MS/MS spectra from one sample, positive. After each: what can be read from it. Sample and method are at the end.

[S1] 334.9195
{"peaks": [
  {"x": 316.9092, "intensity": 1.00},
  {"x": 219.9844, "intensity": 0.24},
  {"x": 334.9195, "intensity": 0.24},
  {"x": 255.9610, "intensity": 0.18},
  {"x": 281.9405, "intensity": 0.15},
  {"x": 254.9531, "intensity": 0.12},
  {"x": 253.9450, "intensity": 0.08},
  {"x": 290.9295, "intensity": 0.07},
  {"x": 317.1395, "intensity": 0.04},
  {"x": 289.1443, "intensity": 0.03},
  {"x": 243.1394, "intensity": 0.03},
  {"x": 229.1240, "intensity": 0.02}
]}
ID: Likely formula C13H6Cl4O2 ([M+H]+, ion C13H7Cl4O2+). (p = 0.98). Retention 0.1 min.
Peaks:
334.9195 C13H7Cl4O2+ (precursor)
316.9092 C13H5Cl4O+
290.9295 C12H7Cl4+
281.9405 C13H5Cl3O+•
255.9610 C12H7Cl3+•
254.9531 C12H6Cl3+
219.9844 C12H6Cl2+•

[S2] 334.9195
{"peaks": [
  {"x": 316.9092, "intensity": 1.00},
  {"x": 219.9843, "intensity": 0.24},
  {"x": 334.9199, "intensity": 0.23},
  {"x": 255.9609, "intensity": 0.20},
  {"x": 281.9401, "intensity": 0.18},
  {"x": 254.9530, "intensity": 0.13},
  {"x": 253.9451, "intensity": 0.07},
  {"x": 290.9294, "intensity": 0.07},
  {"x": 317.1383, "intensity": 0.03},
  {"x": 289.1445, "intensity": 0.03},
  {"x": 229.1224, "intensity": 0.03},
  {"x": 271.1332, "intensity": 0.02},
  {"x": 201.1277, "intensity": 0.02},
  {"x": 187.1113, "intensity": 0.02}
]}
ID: Likely formula C13H6Cl4O2 ([M+H]+, ion C13H7Cl4O2+). (p = 0.98). Retention 0.4 min.
Peaks:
334.9199 C13H7Cl4O2+ (precursor)
316.9092 C13H5Cl4O+
290.9294 C12H7Cl4+
281.9401 C13H5Cl3O+•
255.9609 C12H7Cl3+•
254.9530 C12H6Cl3+
219.9843 C12H6Cl2+•

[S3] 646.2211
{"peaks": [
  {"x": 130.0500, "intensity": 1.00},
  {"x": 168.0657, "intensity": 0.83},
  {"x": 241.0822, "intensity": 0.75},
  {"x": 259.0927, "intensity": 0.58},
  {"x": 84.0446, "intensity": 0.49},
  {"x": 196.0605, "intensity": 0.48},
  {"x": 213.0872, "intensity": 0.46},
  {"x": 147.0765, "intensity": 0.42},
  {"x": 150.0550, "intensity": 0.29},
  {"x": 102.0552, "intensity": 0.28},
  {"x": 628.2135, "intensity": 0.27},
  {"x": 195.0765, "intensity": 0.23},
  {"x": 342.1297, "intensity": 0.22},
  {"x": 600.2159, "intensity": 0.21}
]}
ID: Likely formula C25H35N5O15 ([M+H]+, ion C25H36N5O15+). (p = 0.95). Retention 1.0 min.
Peaks:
600.2159 C24H34N5O13+
342.1297 C14H20N3O7+
259.0927 C10H15N2O6+
241.0822 C10H13N2O5+
213.0872 C9H13N2O4+
196.0605 C9H10NO4+
195.0765 C9H11N2O3+
168.0657 C8H10NO3+
150.0550 C8H8NO2+
147.0765 C5H11N2O3+
130.0500 C5H8NO3+
102.0552 C4H8NO2+
84.0446 C4H6NO+

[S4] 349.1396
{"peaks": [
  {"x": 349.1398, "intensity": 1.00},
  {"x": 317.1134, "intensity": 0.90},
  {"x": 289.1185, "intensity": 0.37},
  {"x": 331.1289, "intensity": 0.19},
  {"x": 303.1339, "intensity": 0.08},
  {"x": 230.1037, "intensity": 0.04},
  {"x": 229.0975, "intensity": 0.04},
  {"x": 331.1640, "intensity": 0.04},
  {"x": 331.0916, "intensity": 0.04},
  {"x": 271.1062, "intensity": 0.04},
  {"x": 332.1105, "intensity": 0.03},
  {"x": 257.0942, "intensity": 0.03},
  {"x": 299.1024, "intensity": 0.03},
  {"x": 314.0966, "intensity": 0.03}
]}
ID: Likely formula C17H20N2O6 ([M+H]+, ion C17H21N2O6+). (p = 0.86). Retention 2.5 min.
Peaks:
349.1398 C17H21N2O6+ (precursor)
331.1289 C17H19N2O5+
317.1134 C16H17N2O5+
303.1339 C16H19N2O4+
289.1185 C15H17N2O4+
229.0975 C13H13N2O2+

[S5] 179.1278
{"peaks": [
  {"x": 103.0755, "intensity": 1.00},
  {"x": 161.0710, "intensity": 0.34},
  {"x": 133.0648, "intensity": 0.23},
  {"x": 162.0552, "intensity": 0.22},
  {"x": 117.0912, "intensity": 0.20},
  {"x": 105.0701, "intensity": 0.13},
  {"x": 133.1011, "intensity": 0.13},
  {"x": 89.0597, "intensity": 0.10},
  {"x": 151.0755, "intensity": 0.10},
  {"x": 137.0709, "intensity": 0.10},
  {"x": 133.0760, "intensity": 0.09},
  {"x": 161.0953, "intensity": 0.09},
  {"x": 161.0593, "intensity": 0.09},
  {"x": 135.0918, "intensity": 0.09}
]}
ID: Likely formula C8H18O4 ([M+H]+, ion C8H19O4+). (p = 0.96). Retention 2.7 min.
Chance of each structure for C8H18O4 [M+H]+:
2-(2-(2-ethoxyethoxy)ethoxy)ethanol, COCCOCCOCCOC, p=0.13
3-[3-(2-hydroxyethoxy)propoxy]propan-1-ol, OCCCOCCCOCCO, p=0.04
none of these, p=0.83
Peaks:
117.0912 C6H13O2+
103.0755 C5H11O2+
89.0597 C4H9O2+

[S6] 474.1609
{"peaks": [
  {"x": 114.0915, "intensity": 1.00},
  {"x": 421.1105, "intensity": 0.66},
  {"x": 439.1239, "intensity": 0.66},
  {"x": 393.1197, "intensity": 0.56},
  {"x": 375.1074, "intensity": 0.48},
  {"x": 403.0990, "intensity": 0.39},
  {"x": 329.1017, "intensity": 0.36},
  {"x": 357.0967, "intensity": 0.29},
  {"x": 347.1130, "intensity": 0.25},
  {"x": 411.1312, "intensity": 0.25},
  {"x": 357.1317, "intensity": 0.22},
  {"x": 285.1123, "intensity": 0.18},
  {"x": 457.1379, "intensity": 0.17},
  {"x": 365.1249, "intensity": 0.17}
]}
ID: Composition C20H28NO12+; not identified further. (p = 0.97). Retention 2.7 min.
Peaks:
439.1239 C20H23O11+
375.1074 C19H19O8+
357.0967 C19H17O7+
347.1130 C18H19O7+
329.1017 C18H17O6+
285.1123 C17H17O4+

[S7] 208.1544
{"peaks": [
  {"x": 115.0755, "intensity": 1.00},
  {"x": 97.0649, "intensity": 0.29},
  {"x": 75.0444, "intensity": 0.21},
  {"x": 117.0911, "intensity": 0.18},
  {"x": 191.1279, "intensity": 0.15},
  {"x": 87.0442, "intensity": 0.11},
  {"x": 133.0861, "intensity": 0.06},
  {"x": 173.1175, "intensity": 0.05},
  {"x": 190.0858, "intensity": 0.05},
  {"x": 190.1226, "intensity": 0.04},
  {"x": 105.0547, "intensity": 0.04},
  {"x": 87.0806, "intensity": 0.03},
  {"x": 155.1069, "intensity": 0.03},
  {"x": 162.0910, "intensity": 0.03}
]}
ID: Likely formula C9H18O4 ([M+NH4]+, ion C9H22NO4+). (p = 0.98). Retention 3.2 min.
Peaks:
191.1279 C9H19O4+
173.1175 C9H17O3+
133.0861 C6H13O3+
117.0911 C6H13O2+
115.0755 C6H11O2+
97.0649 C6H9O+
87.0442 C4H7O2+
75.0444 C3H7O2+

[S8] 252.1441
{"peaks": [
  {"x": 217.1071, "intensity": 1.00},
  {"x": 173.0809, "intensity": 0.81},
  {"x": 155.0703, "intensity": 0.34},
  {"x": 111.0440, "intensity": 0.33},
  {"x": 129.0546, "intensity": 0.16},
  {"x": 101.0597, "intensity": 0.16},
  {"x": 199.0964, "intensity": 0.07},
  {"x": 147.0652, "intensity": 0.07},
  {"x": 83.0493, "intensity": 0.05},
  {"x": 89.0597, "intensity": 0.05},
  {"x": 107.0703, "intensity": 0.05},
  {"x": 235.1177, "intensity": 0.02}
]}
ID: Composition C10H22NO6+; not identified further. (p = 1.00). Retention 3.6 min.
Peaks:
217.1071 C10H17O5+
199.0964 C10H15O4+
173.0809 C8H13O4+
155.0703 C8H11O3+
147.0652 C6H11O4+
129.0546 C6H9O3+
111.0440 C6H7O2+
107.0703 C4H11O3+
101.0597 C5H9O2+
89.0597 C4H9O2+
83.0493 C5H7O+

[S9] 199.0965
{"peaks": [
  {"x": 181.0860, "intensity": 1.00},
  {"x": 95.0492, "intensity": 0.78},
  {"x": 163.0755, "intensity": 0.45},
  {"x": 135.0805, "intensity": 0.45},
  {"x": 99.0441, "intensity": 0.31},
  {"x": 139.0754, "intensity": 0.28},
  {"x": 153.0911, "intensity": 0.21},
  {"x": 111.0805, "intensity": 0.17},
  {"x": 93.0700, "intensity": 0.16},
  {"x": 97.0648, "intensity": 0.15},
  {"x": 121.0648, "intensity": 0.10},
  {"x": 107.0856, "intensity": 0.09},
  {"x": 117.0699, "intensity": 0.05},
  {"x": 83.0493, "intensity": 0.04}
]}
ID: Level 3: related to the [M+H]+ ion of a known compound, CC=CC(CC(=O)O)CC(=O)O, with +C2H2 (+26.0157 Da). Ion C10H15O4+, neutral C10H14O4. The link is tentative. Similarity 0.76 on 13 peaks. Retention 3.9 min.
Peaks:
181.0860 C10H13O3+
163.0755 C10H11O2+
153.0911 C9H13O2+
139.0754 C8H11O2+
135.0805 C9H11O+
121.0648 C8H9O+
117.0699 C9H9+
111.0805 C7H11O+
107.0856 C8H11+
95.0492 C6H7O+

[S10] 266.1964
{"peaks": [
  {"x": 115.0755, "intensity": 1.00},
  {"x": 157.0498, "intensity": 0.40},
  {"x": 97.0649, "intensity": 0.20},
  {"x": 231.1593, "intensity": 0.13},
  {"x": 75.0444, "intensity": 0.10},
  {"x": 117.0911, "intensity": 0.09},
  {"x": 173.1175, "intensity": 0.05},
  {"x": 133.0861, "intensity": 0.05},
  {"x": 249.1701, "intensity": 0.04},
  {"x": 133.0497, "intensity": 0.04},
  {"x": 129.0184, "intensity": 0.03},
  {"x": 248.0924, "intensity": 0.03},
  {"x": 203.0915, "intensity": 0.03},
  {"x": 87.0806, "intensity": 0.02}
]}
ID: Likely formula C12H24O5 ([M+NH4]+, ion C12H28NO5+). (p = 0.97). Retention 4.6 min.
Peaks:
231.1593 C12H23O4+
173.1175 C9H17O3+
133.0861 C6H13O3+
117.0911 C6H13O2+
115.0755 C6H11O2+
97.0649 C6H9O+
75.0444 C3H7O2+

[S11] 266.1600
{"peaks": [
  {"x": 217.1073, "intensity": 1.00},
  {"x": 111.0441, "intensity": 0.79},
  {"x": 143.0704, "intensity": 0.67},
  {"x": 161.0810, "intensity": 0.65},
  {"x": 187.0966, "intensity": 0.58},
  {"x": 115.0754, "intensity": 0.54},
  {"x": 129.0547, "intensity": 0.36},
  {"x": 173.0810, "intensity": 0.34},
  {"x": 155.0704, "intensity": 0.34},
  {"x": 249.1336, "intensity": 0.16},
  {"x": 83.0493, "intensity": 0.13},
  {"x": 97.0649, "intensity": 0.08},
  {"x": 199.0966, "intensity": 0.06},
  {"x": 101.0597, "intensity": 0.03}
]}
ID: Likely formula C11H20O6 ([M+NH4]+, ion C11H24NO6+). (p = 1.00). Retention 4.9 min.
Chance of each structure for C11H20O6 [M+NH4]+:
6-O-[2-(2-hydroxyethoxy)ethyl] 1-O-methyl hexanedioate, COC(=O)CCCCC(=O)OCCOCCO (in silico), p=0.15
O=C(O)CCCCCC(=O)OCCOCCO (in silico), p=0.03
none of these, p=0.82
Peaks:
249.1336 C11H21O6+
217.1073 C10H17O5+
199.0966 C10H15O4+
187.0966 C9H15O4+
173.0810 C8H13O4+
161.0810 C7H13O4+
155.0704 C8H11O3+
143.0704 C7H11O3+
129.0547 C6H9O3+
115.0754 C6H11O2+
111.0441 C6H7O2+
97.0649 C6H9O+
83.0493 C5H7O+

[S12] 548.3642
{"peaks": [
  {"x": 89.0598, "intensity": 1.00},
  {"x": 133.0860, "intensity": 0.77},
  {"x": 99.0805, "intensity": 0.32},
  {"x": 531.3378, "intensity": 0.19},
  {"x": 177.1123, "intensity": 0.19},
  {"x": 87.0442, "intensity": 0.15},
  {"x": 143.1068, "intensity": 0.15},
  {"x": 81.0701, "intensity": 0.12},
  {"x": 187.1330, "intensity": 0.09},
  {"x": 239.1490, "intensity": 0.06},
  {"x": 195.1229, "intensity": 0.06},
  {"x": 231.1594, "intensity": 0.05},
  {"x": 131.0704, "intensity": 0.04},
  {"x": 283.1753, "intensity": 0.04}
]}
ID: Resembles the [M+NH4]+ spectrum of undecaethylene glycol (OCCOCCOCCOCCOCCOCCOCCOCCOCCOCCOCCO, m/z 520.3328); the precursor differs by +C2H4. Likely C24H50O12, observed as [M+NH4]+. Treat the relationship as a lead only. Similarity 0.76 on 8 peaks. Retention 5.3 min.
Peaks:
531.3378 C24H51O12+
177.1123 C8H17O4+
133.0860 C6H13O3+
131.0704 C6H11O3+
89.0598 C4H9O2+
87.0442 C4H7O2+

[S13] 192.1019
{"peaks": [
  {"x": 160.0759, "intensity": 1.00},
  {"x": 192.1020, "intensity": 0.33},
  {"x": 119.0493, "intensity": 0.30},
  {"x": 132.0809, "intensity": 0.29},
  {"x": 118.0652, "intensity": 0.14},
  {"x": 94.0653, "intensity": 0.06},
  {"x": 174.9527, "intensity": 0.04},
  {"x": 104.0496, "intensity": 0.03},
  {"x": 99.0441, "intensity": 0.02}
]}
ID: Composition C11H14NO2+; not identified further. (p = 0.99). Retention 5.4 min.
Peaks:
192.1020 C11H14NO2+ (precursor)
160.0759 C10H10NO+
132.0809 C9H10N+
119.0493 C8H7O+
118.0652 C8H8N+
94.0653 C6H8N+

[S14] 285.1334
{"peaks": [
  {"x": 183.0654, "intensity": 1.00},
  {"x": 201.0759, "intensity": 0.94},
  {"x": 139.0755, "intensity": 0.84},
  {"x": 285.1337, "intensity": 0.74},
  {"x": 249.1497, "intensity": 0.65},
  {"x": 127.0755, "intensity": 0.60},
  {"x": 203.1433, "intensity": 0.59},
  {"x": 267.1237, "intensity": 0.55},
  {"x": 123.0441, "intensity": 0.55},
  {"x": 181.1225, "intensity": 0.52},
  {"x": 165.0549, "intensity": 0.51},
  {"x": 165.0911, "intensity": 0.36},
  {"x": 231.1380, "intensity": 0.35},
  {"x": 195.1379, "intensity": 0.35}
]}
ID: Best ion formula, uncertain: C14H21O6+. (p = 0.75). Retention 5.6 min.
Peaks:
285.1337 C14H21O6+ (precursor)
267.1237 C14H19O5+
201.0759 C9H13O5+
195.1379 C12H19O2+
183.0654 C9H11O4+
181.1225 C11H17O2+
165.0911 C10H13O2+
165.0549 C9H9O3+
139.0755 C8H11O2+
127.0755 C7H11O2+
123.0441 C7H7O2+

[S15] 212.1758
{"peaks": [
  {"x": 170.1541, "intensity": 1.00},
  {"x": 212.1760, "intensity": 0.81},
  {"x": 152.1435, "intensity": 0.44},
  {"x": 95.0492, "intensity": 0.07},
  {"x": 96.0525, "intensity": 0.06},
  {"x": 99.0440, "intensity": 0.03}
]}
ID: Likely formula C11H21N3O ([M+H]+, ion C11H22N3O+). (p = 0.81). Retention 5.7 min.
Peaks:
212.1760 C11H22N3O+ (precursor)
170.1541 C10H20NO+
152.1435 C10H18N+
95.0492 C6H7O+

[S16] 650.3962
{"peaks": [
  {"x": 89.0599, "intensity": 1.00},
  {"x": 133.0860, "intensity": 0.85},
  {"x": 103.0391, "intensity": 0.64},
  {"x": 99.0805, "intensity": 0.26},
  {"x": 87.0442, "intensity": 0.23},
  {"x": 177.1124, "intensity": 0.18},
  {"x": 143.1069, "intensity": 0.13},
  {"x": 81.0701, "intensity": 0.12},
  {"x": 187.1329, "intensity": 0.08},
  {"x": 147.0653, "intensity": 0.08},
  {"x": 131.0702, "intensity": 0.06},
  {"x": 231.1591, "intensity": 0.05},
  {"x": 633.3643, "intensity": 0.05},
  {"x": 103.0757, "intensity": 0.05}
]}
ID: Likely formula C28H56O15 ([M+NH4]+, ion C28H60NO15+). (p = 0.96). Retention 5.8 min.
Peaks:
231.1591 C12H23O4+
187.1329 C10H19O3+
177.1124 C8H17O4+
147.0653 C6H11O4+
143.1069 C8H15O2+
133.0860 C6H13O3+
131.0702 C6H11O3+
103.0757 C5H11O2+
103.0391 C4H7O3+
99.0805 C6H11O+
89.0599 C4H9O2+
87.0442 C4H7O2+
81.0701 C6H9+

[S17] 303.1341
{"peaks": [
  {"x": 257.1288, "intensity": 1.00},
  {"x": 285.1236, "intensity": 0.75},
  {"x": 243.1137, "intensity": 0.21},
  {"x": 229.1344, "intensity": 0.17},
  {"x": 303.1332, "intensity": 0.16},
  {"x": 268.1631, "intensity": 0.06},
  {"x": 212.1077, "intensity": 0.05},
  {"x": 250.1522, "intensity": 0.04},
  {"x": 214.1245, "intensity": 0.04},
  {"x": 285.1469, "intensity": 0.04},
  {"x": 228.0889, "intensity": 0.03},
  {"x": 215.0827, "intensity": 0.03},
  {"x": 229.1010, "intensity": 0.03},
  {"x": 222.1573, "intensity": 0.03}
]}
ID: Composition C16H19N2O4+; not identified further. (p = 1.00). Retention 6.0 min.
Peaks:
303.1332 C16H19N2O4+ (precursor)
285.1236 C16H17N2O3+
257.1288 C15H17N2O2+
243.1137 C14H15N2O2+
229.1344 C14H17N2O+
212.1077 C14H14NO+

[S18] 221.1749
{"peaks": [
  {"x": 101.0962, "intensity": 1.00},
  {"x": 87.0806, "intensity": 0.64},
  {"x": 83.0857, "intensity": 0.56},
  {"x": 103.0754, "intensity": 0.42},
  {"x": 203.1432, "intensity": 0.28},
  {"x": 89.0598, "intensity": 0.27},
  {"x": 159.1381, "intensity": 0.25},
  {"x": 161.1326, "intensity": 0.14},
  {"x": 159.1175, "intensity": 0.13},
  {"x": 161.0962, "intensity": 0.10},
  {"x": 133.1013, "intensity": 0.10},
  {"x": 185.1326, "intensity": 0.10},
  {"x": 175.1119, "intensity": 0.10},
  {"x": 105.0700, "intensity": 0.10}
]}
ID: Likely formula C11H24O4 ([M+H]+, ion C11H25O4+). (p = 0.98). Retention 6.3 min.
Peaks:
159.1381 C9H19O2+
133.1013 C10H13+
105.0700 C8H9+
103.0754 C5H11O2+
101.0962 C6H13O+
89.0598 C4H9O2+
87.0806 C5H11O+
83.0857 C6H11+

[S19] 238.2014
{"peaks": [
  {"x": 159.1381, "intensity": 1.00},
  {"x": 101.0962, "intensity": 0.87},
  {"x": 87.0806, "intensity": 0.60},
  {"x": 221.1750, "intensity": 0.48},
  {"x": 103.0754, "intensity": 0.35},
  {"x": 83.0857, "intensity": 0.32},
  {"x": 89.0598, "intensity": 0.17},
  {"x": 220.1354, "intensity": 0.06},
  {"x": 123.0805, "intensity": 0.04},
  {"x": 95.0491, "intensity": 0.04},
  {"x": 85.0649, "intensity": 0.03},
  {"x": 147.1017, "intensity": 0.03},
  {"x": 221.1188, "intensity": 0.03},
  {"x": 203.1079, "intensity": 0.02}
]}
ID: Likely formula C11H24O4 ([M+NH4]+, ion C11H28NO4+). (p = 0.99). Retention 6.3 min.
Peaks:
221.1750 C11H25O4+
159.1381 C9H19O2+
123.0805 C8H11O+
103.0754 C5H11O2+
101.0962 C6H13O+
89.0598 C4H9O2+
87.0806 C5H11O+
83.0857 C6H11+

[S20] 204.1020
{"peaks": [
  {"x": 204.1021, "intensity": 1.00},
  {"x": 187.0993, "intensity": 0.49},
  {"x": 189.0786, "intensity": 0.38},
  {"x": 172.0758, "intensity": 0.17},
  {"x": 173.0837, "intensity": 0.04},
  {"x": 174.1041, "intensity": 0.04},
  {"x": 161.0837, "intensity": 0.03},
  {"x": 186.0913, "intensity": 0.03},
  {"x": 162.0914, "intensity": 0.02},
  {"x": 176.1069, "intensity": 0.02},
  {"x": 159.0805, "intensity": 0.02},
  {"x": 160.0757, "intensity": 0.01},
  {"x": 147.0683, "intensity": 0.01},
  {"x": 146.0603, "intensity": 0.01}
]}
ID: Composition C12H14NO2+; not identified further. (p = 0.99). Retention 6.5 min.
Peaks:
204.1021 C12H14NO2+ (precursor)
189.0786 C11H11NO2+•
187.0993 C12H13NO+•
186.0913 C12H12NO+
176.1069 C11H14NO+
172.0758 C11H10NO+
162.0914 C10H12NO+

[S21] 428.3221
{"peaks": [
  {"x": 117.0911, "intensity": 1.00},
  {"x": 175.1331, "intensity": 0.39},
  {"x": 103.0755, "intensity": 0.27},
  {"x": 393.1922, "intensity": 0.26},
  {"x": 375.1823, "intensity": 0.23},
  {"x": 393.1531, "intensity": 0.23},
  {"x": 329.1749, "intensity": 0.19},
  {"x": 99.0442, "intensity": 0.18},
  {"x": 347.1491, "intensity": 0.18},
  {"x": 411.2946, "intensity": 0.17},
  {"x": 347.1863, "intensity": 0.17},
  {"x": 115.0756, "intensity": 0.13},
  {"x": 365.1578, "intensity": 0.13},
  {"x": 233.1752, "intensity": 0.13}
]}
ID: Likely formula C20H42O8 ([M+NH4]+, ion C20H46NO8+). (p = 0.96). Retention 6.6 min.
Peaks:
411.2946 C20H43O8+
233.1752 C12H25O4+
175.1331 C9H19O3+
117.0911 C6H13O2+
115.0756 C6H11O2+
103.0755 C5H11O2+
99.0442 C5H7O2+

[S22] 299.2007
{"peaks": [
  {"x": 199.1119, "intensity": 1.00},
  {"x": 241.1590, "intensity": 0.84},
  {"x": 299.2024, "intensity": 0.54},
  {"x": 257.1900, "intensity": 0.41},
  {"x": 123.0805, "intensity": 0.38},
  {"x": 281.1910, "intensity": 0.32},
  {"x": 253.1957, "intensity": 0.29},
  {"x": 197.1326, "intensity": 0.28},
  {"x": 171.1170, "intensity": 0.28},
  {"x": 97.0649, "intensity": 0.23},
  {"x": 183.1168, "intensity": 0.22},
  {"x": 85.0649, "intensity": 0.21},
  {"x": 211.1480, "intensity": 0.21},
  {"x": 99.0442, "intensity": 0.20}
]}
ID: Composition C20H27O2+; not identified further. (p = 1.00). Retention 6.7 min.
Peaks:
299.2024 C20H27O2+ (precursor)
281.1910 C20H25O+
257.1900 C18H25O+
253.1957 C19H25+
241.1590 C17H21O+
211.1480 C16H19+
199.1119 C14H15O+
197.1326 C15H17+
183.1168 C14H15+
171.1170 C13H15+
123.0805 C8H11O+
99.0442 C5H7O2+
97.0649 C6H9O+
85.0649 C5H9O+

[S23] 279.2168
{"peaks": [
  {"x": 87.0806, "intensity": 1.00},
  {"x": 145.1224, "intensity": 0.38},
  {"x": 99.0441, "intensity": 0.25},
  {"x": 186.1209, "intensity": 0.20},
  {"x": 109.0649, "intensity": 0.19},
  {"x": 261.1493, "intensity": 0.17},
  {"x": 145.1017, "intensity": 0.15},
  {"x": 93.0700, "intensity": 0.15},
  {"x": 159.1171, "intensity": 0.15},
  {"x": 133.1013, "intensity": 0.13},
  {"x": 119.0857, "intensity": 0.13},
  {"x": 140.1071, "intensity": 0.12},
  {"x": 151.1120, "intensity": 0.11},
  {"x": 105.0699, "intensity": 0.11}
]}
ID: Likely formula C14H30O5 ([M+H]+, ion C14H31O5+). (p = 0.93). Retention 6.8 min.
Chance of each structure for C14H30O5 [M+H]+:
CCOCC(C)OCC(C)OCC(C)OCC(C)O, p=0.12
2-[2-[2-(2-ethoxypropoxy)propoxy]propoxy]propan-1-ol, CCOC(C)COC(C)COC(C)COC(C)CO, p=0.10
none of these, p=0.78
Peaks:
151.1120 C10H15O+
145.1224 C8H17O2+
145.1017 C11H13+
133.1013 C10H13+
119.0857 C9H11+
109.0649 C7H9O+
105.0699 C8H9+
99.0441 C5H7O2+
93.0700 C7H9+
87.0806 C5H11O+

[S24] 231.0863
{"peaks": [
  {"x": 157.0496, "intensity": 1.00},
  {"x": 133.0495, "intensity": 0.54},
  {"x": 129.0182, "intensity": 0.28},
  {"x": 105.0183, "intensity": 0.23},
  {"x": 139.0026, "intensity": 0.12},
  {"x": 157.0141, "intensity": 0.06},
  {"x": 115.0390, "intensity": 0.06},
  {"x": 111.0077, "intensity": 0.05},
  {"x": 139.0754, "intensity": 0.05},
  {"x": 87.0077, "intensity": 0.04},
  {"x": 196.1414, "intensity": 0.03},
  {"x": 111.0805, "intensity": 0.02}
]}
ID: Likely formula C10H14O6 ([M+H]+, ion C10H15O6+). (p = 0.77). Retention 7.0 min.
Chance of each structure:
5-ethoxy-3-ethoxycarbonyl-3-hydroxy-5-oxopentanoic acid, CCOC(=O)CC(O)(CC(=O)O)C(=O)OCC as [M+H-H2O]+, p=0.07
CCOC(=O)CC(=O)CC(=O)C(=O)OCC as [M+H]+ (in silico), p=0.06
CCOC(=O)CC(O)(CC(=O)OCC)C(=O)O as [M+H-H2O]+, p=0.05
none of these, p=0.82
Peaks:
157.0496 C7H9O4+
157.0141 C6H5O5+
139.0754 C8H11O2+
133.0495 C5H9O4+
129.0182 C5H5O4+
115.0390 C5H7O3+
111.0077 C5H3O3+
105.0183 C3H5O4+
87.0077 C3H3O3+

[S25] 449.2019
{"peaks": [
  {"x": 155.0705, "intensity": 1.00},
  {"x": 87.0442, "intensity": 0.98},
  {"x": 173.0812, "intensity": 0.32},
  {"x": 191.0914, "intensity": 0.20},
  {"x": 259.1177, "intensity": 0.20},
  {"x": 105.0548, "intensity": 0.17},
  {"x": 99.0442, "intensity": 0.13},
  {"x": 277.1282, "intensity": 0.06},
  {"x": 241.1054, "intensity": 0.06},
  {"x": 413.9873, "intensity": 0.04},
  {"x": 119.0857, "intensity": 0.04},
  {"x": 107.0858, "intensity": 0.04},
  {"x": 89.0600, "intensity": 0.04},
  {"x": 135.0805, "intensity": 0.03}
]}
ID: Composition C20H33O11+; not identified further. Class: Carboxylic acids and derivatives. (p = 1.00). Retention 7.3 min.
Peaks:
277.1282 C12H21O7+
259.1177 C12H19O6+
191.0914 C8H15O5+
173.0812 C8H13O4+
155.0705 C8H11O3+
119.0857 C9H11+
105.0548 C4H9O3+
99.0442 C5H7O2+
87.0442 C4H7O2+

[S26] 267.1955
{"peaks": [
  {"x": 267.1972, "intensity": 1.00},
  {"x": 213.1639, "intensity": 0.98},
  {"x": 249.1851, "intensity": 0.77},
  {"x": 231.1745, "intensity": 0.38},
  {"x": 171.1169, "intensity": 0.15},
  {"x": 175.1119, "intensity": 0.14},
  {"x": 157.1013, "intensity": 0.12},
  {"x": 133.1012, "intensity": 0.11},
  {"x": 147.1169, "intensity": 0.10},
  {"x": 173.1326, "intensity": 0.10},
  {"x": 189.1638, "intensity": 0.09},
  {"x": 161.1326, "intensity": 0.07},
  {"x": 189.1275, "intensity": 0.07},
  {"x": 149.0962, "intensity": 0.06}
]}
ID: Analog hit: aphidicolin | CC1(CO)C(O)CCC2(C)C1CCC1CC3CC12CCC3(O)CO | [M+H-H2O]+ | delta -54.0470 | -C4H6. That gives C16H27O3+. The scaffold is a hypothesis. Retention 7.5 min.
Peaks:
267.1972 C16H27O3+ (precursor)
249.1851 C16H25O2+
231.1745 C16H23O+
213.1639 C16H21+
189.1275 C13H17O+
173.1326 C13H17+
171.1169 C13H15+
161.1326 C12H17+
149.0962 C10H13O+
147.1169 C11H15+
133.1012 C10H13+

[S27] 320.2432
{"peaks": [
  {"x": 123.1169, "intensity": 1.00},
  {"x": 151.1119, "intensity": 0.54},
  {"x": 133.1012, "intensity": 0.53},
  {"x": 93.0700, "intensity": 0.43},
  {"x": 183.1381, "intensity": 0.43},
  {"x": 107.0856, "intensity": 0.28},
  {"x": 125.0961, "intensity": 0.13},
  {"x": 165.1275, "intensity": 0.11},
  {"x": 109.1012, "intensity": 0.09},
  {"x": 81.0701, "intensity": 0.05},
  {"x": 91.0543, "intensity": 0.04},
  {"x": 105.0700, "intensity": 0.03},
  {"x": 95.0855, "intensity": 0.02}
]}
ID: Likely formula C16H30O5 ([M+NH4]+, ion C16H34NO5+). (p = 0.89). Retention 7.5 min.
Peaks:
165.1275 C11H17O+
151.1119 C10H15O+
133.1012 C10H13+
125.0961 C8H13O+
123.1169 C9H15+
109.1012 C8H13+
107.0856 C8H11+
93.0700 C7H9+
91.0543 C7H7+
81.0701 C6H9+

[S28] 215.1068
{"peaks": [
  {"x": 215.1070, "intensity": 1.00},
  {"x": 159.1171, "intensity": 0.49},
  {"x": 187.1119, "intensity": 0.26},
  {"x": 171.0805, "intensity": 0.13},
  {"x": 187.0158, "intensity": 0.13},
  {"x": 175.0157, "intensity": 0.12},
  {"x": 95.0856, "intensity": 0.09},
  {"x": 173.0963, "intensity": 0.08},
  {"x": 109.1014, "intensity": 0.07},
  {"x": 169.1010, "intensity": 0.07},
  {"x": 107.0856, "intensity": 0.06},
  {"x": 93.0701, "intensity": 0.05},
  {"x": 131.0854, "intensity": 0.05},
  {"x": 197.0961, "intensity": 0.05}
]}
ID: Composition C14H15O2+; not identified further. (p = 0.99). Retention 7.7 min.
Peaks:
215.1070 C14H15O2+ (precursor)
197.0961 C14H13O+
187.1119 C13H15O+
173.0963 C12H13O+
171.0805 C12H11O+
169.1010 C13H13+
159.1171 C12H15+
131.0854 C10H11+
107.0856 C8H11+
95.0856 C7H11+
93.0701 C7H9+

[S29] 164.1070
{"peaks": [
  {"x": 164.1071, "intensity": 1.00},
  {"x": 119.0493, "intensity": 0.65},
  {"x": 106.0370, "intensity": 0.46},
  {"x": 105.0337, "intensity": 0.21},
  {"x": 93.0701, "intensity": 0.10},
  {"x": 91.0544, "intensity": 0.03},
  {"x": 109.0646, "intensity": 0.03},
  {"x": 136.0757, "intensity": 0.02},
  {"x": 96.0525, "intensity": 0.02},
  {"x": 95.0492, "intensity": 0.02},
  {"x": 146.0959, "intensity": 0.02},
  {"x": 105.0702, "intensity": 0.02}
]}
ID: Composition C10H14NO+; not identified further. Class: Benzene and substituted derivatives. (p = 1.00). Retention 8.0 min.
Peaks:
164.1071 C10H14NO+ (precursor)
119.0493 C8H7O+
109.0646 C7H9O+
105.0337 C7H5O+
93.0701 C7H9+
91.0544 C7H7+

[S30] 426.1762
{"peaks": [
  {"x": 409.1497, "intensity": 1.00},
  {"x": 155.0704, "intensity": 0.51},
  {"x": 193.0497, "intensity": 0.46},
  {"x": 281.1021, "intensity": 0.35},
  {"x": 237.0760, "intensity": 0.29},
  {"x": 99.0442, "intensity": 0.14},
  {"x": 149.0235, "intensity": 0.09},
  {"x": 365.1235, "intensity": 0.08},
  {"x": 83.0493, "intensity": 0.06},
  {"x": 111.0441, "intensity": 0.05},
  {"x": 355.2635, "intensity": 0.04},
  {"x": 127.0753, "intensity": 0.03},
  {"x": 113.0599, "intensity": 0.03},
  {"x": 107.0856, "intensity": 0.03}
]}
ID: Likely formula C20H24O9 ([M+NH4]+, ion C20H28NO9+). (p = 0.92). Retention 8.8 min.
Chance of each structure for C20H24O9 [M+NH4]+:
O=C1CCCCC(=O)OCCOC(=O)c2cccc(c2)C(=O)OCCOCCO1, p=0.10
O=C1CCCCC(=O)OCCOC(=O)c2ccccc2C(=O)OCCOCCO1, p=0.05
none of these, p=0.85
Peaks:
409.1497 C20H25O9+
365.1235 C18H21O8+
281.1021 C14H17O6+
237.0760 C12H13O5+
193.0497 C10H9O4+
155.0704 C8H11O3+
149.0235 C8H5O3+
111.0441 C6H7O2+
99.0442 C5H7O2+
83.0493 C5H7O+

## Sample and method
Source given for the study: environmental samples
Acquired on: Q Exactive
Study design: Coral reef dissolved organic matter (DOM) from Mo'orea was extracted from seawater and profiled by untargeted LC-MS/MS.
Setting: coral reef, Mo'orea
Material: seawater DOM (PPL extract)
Method: Q Exactive LC-MS/MS, PPL extract
Data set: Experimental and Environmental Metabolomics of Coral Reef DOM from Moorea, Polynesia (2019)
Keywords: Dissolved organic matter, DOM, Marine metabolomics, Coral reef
